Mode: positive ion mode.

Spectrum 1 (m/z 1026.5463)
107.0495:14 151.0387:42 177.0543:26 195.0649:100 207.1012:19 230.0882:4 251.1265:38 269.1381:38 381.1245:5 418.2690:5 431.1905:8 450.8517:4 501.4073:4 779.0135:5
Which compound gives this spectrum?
Not annotated. RT 6.4 min.

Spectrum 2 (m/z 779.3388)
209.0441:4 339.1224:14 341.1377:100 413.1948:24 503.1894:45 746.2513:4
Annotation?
Not annotated. RT 5.8 min.

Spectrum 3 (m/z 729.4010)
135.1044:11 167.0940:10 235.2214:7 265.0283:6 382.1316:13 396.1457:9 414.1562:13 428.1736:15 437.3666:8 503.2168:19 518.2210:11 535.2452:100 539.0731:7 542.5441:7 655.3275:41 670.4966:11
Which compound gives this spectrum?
Unknown. RT 6.0 min.

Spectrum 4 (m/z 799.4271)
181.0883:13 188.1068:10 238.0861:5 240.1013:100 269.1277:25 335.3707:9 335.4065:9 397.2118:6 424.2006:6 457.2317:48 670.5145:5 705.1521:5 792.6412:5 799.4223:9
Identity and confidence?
Unknown. RT 5.7 min.

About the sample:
Organism or sample type: Catharanthus roseus
Instrument: Orbitrap Fusion
Sample metadata: setting: botanical garden, adult live plants; material: flower
Dataset: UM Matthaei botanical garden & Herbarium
